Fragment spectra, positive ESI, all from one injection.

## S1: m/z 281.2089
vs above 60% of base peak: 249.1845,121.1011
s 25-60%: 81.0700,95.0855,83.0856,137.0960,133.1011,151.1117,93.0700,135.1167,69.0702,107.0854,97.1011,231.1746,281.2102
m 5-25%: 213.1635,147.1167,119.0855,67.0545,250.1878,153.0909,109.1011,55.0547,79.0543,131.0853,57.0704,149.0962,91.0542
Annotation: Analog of FA 18:3;O; mass difference -14.0157, -CH2. (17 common, 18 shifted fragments) That gives C17H28O3 ([M+H]+). The formula is firmer than the structure. tR 272 s.
Peak assignments: 55.0547 = C4H7+ | 57.0704 = C4H9+ | 67.0545 = C5H7+ | 69.0702 = C5H9+ | 79.0543 = C6H7+ | 81.0700 = C6H9+ | 83.0856 = C6H11+ | 91.0542 = C7H7+ | 93.0700 = C7H9+ | 95.0855 = C7H11+ | 97.1011 = C7H13+ | 107.0854 = C8H11+ | 109.1011 = C8H13+ | 119.0855 = C9H11+ | 131.0853 = C10H11+ | 135.1167 = C10H15+ | 137.0960 = C9H13O+ | 147.1167 = C11H15+ | 149.0962 = C10H13O+ | 151.1117 = C10H15O+ | 281.2102 = precursor

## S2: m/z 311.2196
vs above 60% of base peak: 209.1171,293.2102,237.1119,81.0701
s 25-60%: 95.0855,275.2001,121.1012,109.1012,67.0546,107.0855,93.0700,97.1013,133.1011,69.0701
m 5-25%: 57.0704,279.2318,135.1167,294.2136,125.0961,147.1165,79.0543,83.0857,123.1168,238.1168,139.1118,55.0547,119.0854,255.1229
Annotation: Ion formula C18H31O4+; adduct and structure open. tR 272 s.
Peak assignments: 55.0547 = C4H7+ | 57.0704 = C4H9+ | 67.0546 = C5H7+ | 69.0701 = C5H9+ | 79.0543 = C6H7+ | 81.0701 = C6H9+ | 83.0857 = C6H11+ | 93.0700 = C7H9+ | 95.0855 = C7H11+ | 97.1013 = C7H13+ | 107.0855 = C8H11+ | 109.1012 = C8H13+ | 119.0854 = C9H11+ | 123.1168 = C9H15+ | 125.0961 = C8H13O+ | 135.1167 = C10H15+ | 139.1118 = C9H15O+ | 147.1165 = C11H15+ | 209.1171 = C12H17O3+ | 275.2001 = C18H27O2+ loss of 2 H2O | 293.2102 = C18H29O3+ loss of H2O

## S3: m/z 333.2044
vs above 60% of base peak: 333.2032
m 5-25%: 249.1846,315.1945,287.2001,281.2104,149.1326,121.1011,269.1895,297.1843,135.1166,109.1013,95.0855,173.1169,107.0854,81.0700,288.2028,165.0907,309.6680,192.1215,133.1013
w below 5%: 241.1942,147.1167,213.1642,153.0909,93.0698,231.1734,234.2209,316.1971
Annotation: Ion formula C20H29O4+; adduct and structure open. tR 273 s.
Peak assignments: 81.0700 = C6H9+ | 93.0698 = C7H9+ | 95.0855 = C7H11+ | 107.0854 = C8H11+ | 109.1013 = C8H13+ | 135.1166 = C10H15+ | 147.1167 = C11H15+ | 149.1326 = C11H17+ | 153.0909 = C9H13O2+ | 165.0907 = C10H13O2+ | 173.1169 = C9H17O3+ | 213.1642 = C16H21+ | 231.1734 = C16H23O+ | 241.1942 = C18H25+ loss of C2H4O4 | 249.1846 = C16H25O2+ loss of C4H4O2 | 269.1895 = C19H25O+ loss of CH2O2 + H2O | 287.2001 = C19H27O2+ loss of CH2O2 | 297.1843 = C20H25O2+ loss of 2 H2O | 315.1945 = C20H27O3+ loss of H2O | 333.2032 = precursor

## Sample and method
Organism or sample type: Mus musculus
Mass spectrometer: Q Exactive
Study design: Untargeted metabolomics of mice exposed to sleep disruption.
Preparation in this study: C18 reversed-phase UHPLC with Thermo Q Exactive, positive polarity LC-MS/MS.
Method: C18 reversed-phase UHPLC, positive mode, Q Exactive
Strain: C57BL/6N
Treatment: sleep disruption (group not specified)
Data set: ONR MouseStudy
Tags: Sleep disruption
